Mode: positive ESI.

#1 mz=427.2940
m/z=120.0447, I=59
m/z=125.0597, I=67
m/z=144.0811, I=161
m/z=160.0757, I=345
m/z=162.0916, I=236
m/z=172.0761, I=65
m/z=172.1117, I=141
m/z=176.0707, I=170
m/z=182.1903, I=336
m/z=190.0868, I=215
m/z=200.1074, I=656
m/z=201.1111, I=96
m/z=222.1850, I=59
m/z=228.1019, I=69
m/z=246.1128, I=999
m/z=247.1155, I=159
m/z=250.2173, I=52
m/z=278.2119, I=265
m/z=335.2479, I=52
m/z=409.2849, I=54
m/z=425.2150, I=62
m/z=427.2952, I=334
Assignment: Level 4: C26H38N2O3 | [M+H]+. Eluted at 14.0 min.
Peak assignments: 427.2952 = C26H39N2O3+ (precursor); 409.2849 = C26H37N2O2+ (H2O lost); 335.2479 = C23H31N2+ (C3H8O3 lost); 278.2119 = C17H28NO2+; 250.2173 = C16H28NO+; 246.1128 = C14H16NO3+; 228.1019 = C14H14NO2+; 222.1850 = C14H24NO+; 200.1074 = C13H14NO+; 190.0868 = C11H12NO2+; 182.1903 = C12H24N+; 176.0707 = C10H10NO2+; 172.1117 = C12H14N+; 172.0761 = C11H10NO+; 162.0916 = C10H12NO+; 160.0757 = C10H10NO+; 144.0811 = C10H10N+; 125.0597 = C7H9O2+; 120.0447 = C7H6NO+

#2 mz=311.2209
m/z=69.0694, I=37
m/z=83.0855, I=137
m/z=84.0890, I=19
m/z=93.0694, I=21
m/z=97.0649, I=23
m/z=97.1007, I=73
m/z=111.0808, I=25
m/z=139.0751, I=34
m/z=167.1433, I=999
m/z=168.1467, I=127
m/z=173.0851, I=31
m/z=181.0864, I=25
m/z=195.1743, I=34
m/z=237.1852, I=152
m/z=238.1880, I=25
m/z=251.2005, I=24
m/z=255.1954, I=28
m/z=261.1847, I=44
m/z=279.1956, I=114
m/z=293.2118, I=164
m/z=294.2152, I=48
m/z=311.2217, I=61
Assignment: Composition C18H31O4+; not identified further. (p = 0.96). Eluted at 14.1 min.
Peak assignments: 311.2217 = C18H31O4+ (precursor); 293.2118 = C18H29O3+ (H2O lost); 279.1956 = C17H27O3+ (CH4O lost); 261.1847 = C17H25O2+ (CH6O2 lost); 237.1852 = C15H25O2+ (C3H6O2 lost); 167.1433 = C11H19O+; 97.1007 = C7H13+; 83.0855 = C6H11+

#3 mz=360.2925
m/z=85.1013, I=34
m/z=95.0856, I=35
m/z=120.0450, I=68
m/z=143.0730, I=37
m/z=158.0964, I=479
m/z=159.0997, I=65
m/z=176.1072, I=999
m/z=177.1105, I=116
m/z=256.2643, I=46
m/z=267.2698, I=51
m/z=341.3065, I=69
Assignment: No confident match or formula. Eluted at 16.8 min.

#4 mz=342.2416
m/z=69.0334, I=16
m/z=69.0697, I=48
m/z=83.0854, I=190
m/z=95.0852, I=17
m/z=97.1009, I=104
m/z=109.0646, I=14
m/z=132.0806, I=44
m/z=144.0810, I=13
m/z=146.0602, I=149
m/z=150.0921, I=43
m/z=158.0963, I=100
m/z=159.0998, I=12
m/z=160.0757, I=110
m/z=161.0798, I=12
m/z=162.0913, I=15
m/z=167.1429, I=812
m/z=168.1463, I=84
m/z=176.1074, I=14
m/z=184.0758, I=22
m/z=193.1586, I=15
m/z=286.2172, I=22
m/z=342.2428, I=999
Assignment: Composition C22H32NO2+; not identified further. (p = 0.99). Eluted at 15.8 min.
Peak assignments: 342.2428 = C22H32NO2+ (precursor); 167.1429 = C11H19O+; 160.0757 = C10H10NO+; 158.0963 = C11H12N+; 150.0921 = C9H12NO+; 146.0602 = C9H8NO+; 132.0806 = C9H10N+; 97.1009 = C7H13+; 83.0854 = C6H11+; 69.0697 = C5H9+

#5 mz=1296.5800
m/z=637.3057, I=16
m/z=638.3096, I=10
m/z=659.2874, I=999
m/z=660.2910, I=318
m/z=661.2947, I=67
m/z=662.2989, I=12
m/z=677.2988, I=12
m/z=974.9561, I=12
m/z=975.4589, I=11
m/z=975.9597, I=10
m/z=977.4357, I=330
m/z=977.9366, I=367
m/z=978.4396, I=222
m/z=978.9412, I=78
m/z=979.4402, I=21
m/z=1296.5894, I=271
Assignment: No annotation. Eluted at 15.8 min.

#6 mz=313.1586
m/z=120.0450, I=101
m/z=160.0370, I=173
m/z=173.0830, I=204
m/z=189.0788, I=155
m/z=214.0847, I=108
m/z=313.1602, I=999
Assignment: No confident match or formula. Eluted at 12.4 min.

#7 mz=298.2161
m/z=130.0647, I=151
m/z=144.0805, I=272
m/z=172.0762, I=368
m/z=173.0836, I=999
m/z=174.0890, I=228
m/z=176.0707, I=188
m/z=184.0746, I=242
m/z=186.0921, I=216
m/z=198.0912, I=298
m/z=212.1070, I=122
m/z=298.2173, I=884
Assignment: Ion C20H28NO+, likely [M+H]+ of C20H27NO; structure open. Likely class: Quinolines and derivatives. (p = 0.95). Eluted at 12.7 min.
Candidates for C20H27NO [M+H]+, with the chance of each: 8% 2-dec-2-enyl-3-methyl-1H-quinolin-4-one, CCCCCCCC=CCc1[nH]c2ccccc2c(=O)c1C (in silico); 7% 3-ethyl-2-non-2-enyl-1H-quinolin-4-one, CCCCCCC=CCc1[nH]c2ccccc2c(=O)c1CC; 4% 1,3-dimethyl-2-[(E)-non-2-enyl]quinolin-4-one, CCCCCCC=CCc1c(C)c(=O)c2ccccc2n1C; 81% none of these
Peak assignments: 298.2173 = C20H28NO+ (precursor); 212.1070 = C14H14NO+ (C6H14 lost); 198.0912 = C13H12NO+; 186.0921 = C12H12NO+; 184.0746 = C12H10NO+; 173.0836 = C11H11NO+•; 172.0762 = C11H10NO+; 144.0805 = C10H10N+; 130.0647 = C9H8N+

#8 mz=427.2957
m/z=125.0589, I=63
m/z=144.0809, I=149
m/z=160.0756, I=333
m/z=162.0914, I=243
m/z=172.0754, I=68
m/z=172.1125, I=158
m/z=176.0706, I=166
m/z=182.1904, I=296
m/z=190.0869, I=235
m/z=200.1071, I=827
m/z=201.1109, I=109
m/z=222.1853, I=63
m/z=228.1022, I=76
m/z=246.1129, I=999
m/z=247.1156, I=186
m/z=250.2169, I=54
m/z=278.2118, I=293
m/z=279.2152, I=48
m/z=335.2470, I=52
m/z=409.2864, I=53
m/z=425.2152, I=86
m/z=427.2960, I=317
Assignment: No annotation. Eluted at 14.0 min.

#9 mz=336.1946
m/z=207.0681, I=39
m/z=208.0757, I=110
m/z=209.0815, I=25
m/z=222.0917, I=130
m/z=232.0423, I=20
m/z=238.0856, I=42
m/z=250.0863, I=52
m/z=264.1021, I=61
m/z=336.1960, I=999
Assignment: Composition C22H26NO2+; not identified further. (p = 0.95). Eluted at 12.5 min.
Peak assignments: 336.1960 = C22H26NO2+ (precursor); 264.1021 = C17H14NO2+ (C5H12 lost); 250.0863 = C16H12NO2+ (C6H14 lost); 238.0856 = C15H12NO2+ (C7H14 lost); 222.0917 = C15H12NO+; 208.0757 = C14H10NO+; 207.0681 = C14H9NO+•

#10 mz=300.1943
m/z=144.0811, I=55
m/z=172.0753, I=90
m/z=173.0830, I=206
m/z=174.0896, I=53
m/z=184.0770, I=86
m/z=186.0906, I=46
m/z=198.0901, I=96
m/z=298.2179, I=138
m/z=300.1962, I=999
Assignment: Not annotated. Eluted at 13.3 min.

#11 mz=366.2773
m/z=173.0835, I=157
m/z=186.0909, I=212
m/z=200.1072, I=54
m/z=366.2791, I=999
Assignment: Ion C25H36NO+, likely [M+H]+ of C25H35NO; structure open. Likely class: Quinolines and derivatives. (p = 0.97). Eluted at 14.3 min.
Candidates for C25H35NO [M+H]+, with the chance of each: 48% 1-methyl-2-[(6Z,9Z)-pentadeca-6,9-dienyl]quinolin-4-one, CCCCCC=CCC=CCCCCCc1cc(=O)c2ccccc2n1C; 52% none of these
Peak assignments: 366.2791 = C25H36NO+ (precursor); 200.1072 = C13H14NO+; 186.0909 = C12H12NO+; 173.0835 = C11H11NO+•

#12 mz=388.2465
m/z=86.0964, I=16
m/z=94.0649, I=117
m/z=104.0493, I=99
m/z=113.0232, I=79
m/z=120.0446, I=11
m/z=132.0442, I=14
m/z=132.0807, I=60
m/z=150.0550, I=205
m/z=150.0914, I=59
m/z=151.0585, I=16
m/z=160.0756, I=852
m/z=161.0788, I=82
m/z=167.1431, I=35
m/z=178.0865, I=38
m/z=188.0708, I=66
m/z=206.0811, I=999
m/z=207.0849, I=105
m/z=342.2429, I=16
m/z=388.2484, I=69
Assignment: Formula C23H33NO4 ([M+H]+), rings plus double bonds: 8. No structure assigned. Eluted at 13.9 min.
Peak assignments: 388.2484 = C23H34NO4+ (precursor); 206.0811 = C11H12NO3+; 188.0708 = C11H10NO2+; 160.0756 = C10H10NO+; 150.0914 = C9H12NO+; 150.0550 = C8H8NO2+; 132.0807 = C9H10N+; 113.0232 = C5H5O3+; 104.0493 = C7H6N+; 94.0649 = C6H8N+

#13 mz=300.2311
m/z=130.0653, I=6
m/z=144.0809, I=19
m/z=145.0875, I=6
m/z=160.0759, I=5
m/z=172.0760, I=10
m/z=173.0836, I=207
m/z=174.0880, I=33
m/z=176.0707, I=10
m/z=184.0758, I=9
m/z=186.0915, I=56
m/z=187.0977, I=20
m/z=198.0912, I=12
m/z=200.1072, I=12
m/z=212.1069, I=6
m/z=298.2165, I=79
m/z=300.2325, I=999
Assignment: Ion C20H30NO+, likely [M+H]+ of C20H29NO; structure open. Likely class: Quinolines and derivatives. (p = 0.99). Eluted at 12.3 min.
Candidates for C20H29NO [M+H]+, with the chance of each: 19% 2-decyl-3-methyl-1H-quinolin-4-one, CCCCCCCCCCc1[nH]c2ccccc2c(=O)c1C (in silico); 4% 2-Undecyl-4(1H)-quinolinone, CCCCCCCCCCCc1cc(=O)c2ccccc2[nH]1; 4% CCCCCCCCCCc1cc(OC)c2ccccc2n1; 4% 2-(6,7-dimethyloctyl)-3-methyl-1H-quinolin-4-one, Cc1c(CCCCCC(C)C(C)C)[nH]c2ccccc2c1=O; 3% 1-methyl-2-n-decylquinolin-4(1h)-one, CCCCCCCCCCc1cc(=O)c2ccccc2n1C; 66% none of these
Peak assignments: 300.2325 = C20H30NO+ (precursor); 200.1072 = C13H14NO+; 186.0915 = C12H12NO+; 173.0836 = C11H11NO+•; 172.0760 = C11H10NO+; 144.0809 = C10H10N+

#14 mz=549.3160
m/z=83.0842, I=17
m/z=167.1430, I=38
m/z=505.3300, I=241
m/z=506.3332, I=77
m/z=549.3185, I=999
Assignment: Ion C32H46NaO6+, likely [M+Na]+ of C32H46O6; structure open. (p = 0.90). Eluted at 15.7 min.
Peak assignments: 549.3185 = C32H46NaO6+ (precursor); 505.3300 = C31H46NaO4+ (CO2 lost); 167.1430 = C11H19O+

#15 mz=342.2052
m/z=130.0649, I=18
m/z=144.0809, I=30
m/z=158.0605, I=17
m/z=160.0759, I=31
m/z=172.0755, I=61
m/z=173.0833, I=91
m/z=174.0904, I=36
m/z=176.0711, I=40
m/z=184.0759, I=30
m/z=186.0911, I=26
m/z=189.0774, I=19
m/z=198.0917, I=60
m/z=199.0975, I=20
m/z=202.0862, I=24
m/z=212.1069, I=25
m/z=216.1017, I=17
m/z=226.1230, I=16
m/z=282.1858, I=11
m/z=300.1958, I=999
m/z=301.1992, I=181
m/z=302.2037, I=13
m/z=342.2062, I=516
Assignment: Composition C21H28NO3+; not identified further. Likely class: Quinolines and derivatives. (p = 0.94). Eluted at 12.4 min.
Peak assignments: 342.2062 = C21H28NO3+ (precursor); 300.1958 = C19H26NO2+ (C2H2O lost); 198.0917 = C13H12NO+; 176.0711 = C10H10NO2+; 172.0755 = C11H10NO+

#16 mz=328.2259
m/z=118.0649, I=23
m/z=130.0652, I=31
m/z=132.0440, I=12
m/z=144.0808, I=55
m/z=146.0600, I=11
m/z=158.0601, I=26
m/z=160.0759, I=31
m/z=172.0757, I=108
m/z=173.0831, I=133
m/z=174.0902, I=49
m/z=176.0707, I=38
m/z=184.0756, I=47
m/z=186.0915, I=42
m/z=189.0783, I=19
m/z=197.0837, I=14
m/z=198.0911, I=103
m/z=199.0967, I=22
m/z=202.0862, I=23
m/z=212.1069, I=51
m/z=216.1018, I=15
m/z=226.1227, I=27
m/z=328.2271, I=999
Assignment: Formula C21H29NO2 ([M+H]+), rings plus double bonds: 8. No structure assigned. Eluted at 12.4 min.
Peak assignments: 328.2271 = C21H30NO2+ (precursor); 226.1227 = C15H16NO+; 216.1018 = C13H14NO2+; 212.1069 = C14H14NO+; 202.0862 = C12H12NO2+; 198.0911 = C13H12NO+; 197.0837 = C13H11NO+•; 189.0783 = C11H11NO2+•; 186.0915 = C12H12NO+; 184.0756 = C12H10NO+; 176.0707 = C10H10NO2+; 174.0902 = C11H12NO+; 173.0831 = C11H11NO+•; 172.0757 = C11H10NO+; 160.0759 = C10H10NO+; 158.0601 = C10H8NO+; 146.0600 = C9H8NO+; 144.0808 = C10H10N+; 132.0440 = C8H6NO+; 130.0652 = C9H8N+; 118.0649 = C8H8N+

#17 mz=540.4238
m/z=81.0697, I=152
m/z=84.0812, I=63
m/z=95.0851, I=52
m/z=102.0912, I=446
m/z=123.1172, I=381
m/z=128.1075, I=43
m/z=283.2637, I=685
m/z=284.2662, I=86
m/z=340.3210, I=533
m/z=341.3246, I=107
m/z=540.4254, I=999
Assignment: Composition C31H58NO6+; not identified further. Likely class: Fatty Acyls. (p = 0.99). Eluted at 13.5 min.
Peak assignments: 540.4254 = C31H58NO6+ (precursor); 340.3210 = C21H42NO2+; 283.2637 = C18H35O2+; 128.1075 = C7H14NO+; 123.1172 = C9H15+; 102.0912 = C5H12NO+; 95.0851 = C7H11+; 84.0812 = C5H10N+; 81.0697 = C6H9+

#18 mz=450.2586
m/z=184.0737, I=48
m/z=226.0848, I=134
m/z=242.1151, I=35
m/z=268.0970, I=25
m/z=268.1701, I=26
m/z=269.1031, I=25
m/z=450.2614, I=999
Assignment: Not annotated. Eluted at 16.4 min.

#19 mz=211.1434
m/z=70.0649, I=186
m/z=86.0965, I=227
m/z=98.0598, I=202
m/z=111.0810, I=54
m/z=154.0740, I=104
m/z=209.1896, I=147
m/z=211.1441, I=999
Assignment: Ion C11H19N2O2+, likely [M+H]+ of C11H18N2O2; structure open. Likely class: Carboxylic acids and derivatives. (p = 0.96). Eluted at 14.3 min.
Candidates for C11H18N2O2 [M+H]+, with the chance of each: 47% Cyclo(proline-leucine), CC(C)CC1NC(=O)C2CCCN2C1=O; 53% none of these
Peak assignments: 211.1441 = C11H19N2O2+ (precursor); 154.0740 = C7H10N2O2+•; 111.0810 = C7H11O+; 98.0598 = C5H8NO+; 86.0965 = C5H12N+; 70.0649 = C4H8N+

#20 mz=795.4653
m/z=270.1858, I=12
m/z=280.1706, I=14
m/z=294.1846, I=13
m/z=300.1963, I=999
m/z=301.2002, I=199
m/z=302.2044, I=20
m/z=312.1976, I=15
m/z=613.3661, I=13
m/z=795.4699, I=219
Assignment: Unknown. Eluted at 17.3 min.

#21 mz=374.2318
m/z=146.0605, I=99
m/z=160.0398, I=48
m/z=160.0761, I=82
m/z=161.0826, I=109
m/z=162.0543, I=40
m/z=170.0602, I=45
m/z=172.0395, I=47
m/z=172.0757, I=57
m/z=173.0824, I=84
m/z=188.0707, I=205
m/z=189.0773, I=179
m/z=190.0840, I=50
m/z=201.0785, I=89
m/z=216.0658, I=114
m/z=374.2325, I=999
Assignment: Composition C22H32NO4+; not identified further. (p = 0.97). Eluted at 12.5 min.
Peak assignments: 374.2325 = C22H32NO4+ (precursor); 216.0658 = C12H10NO3+; 201.0785 = C12H11NO2+•; 189.0773 = C11H11NO2+•; 188.0707 = C11H10NO2+; 173.0824 = C11H11NO+•; 172.0757 = C11H10NO+; 172.0395 = C10H6NO2+; 170.0602 = C11H8NO+; 162.0543 = C9H8NO2+; 161.0826 = C10H11NO+•; 160.0761 = C10H10NO+; 160.0398 = C9H6NO2+; 146.0605 = C9H8NO+

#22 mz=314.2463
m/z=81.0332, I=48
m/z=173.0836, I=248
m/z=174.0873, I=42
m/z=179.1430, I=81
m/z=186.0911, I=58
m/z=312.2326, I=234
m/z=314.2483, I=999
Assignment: Ion C21H32NO+, likely [M+H]+ of C21H31NO; structure open. Likely class: Quinolines and derivatives. (p = 0.99). Eluted at 13.5 min.
Candidates for C21H31NO [M+H]+, with the chance of each: 42% 3-methyl-2-undecyl-1H-quinolin-4-one, CCCCCCCCCCCc1[nH]c2ccccc2c(=O)c1C; 11% 1-methyl-2-undecylquinolin-4-one, CCCCCCCCCCCc1cc(=O)c2ccccc2n1C; 5% 2-dodecan-2-yl-1H-quinolin-4-one, CCCCCCCCCCC(C)c1cc(=O)c2ccccc2[nH]1; 4% 2-methyl-3-undecyl-1H-quinolin-4-one, CCCCCCCCCCCc1c(C)[nH]c2ccccc2c1=O; 4% 2-Dodecyl-1H-quinolin-4-one, CCCCCCCCCCCCc1cc(=O)c2ccccc2[nH]1; 34% none of these
Peak assignments: 314.2483 = C21H32NO+ (precursor); 186.0911 = C12H12NO+; 179.1430 = C12H19O+; 173.0836 = C11H11NO+•; 81.0332 = C5H5O+

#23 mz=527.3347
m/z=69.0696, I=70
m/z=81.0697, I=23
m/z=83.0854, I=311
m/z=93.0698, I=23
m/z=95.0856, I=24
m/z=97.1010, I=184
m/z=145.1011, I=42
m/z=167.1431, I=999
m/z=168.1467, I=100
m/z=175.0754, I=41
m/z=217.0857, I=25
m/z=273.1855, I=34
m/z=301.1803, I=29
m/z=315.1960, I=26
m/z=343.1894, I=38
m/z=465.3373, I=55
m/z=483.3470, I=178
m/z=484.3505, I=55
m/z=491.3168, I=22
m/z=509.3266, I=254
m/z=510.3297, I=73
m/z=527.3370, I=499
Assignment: Composition C32H47O6+; not identified further. (p = 0.94). Eluted at 15.7 min.
Peak assignments: 527.3370 = C32H47O6+ (precursor); 509.3266 = C32H45O5+ (H2O lost); 483.3470 = C31H47O4+ (CO2 lost); 465.3373 = C31H45O3+ (CH2O3 lost); 175.0754 = C11H11O2+; 167.1431 = C11H19O+; 145.1011 = C11H13+; 97.1010 = C7H13+; 83.0854 = C6H11+; 69.0696 = C5H9+

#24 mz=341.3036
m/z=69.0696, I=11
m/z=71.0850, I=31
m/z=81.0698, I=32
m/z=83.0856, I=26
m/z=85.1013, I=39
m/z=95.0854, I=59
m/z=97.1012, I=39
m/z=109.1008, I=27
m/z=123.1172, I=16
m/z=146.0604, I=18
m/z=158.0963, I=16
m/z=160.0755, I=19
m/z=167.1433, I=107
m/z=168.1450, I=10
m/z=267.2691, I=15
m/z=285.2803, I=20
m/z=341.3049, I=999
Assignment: Composition C21H41O3+; not identified further. Likely class: Glycerolipids. (p = 1.00). Eluted at 16.3 min.
Peak assignments: 341.3049 = C21H41O3+ (precursor); 167.1433 = C11H19O+; 123.1172 = C9H15+; 109.1008 = C8H13+; 97.1012 = C7H13+; 95.0854 = C7H11+; 85.1013 = C6H13+; 83.0856 = C6H11+; 81.0698 = C6H9+; 71.0850 = C5H11+; 69.0696 = C5H9+

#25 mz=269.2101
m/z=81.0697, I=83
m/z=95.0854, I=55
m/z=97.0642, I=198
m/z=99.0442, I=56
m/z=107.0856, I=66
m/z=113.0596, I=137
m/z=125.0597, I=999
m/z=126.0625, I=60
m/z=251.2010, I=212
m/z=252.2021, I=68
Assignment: Composition C16H29O3+; not identified further. (p = 0.99). Eluted at 12.9 min.
Peak assignments: 251.2010 = C16H27O2+ (H2O lost); 125.0597 = C7H9O2+; 113.0596 = C6H9O2+; 107.0856 = C8H11+; 99.0442 = C5H7O2+; 97.0642 = C6H9O+; 95.0854 = C7H11+; 81.0697 = C6H9+

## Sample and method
Organism or sample type: Burkholderia thailandensis
MS platform: impact II
Study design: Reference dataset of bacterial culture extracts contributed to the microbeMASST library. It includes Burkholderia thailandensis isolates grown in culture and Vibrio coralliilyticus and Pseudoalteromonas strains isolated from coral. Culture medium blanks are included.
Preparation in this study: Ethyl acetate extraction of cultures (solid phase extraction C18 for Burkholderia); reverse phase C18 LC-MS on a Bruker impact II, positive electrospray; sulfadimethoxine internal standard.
Run details: material: bacterial culture extract
Repository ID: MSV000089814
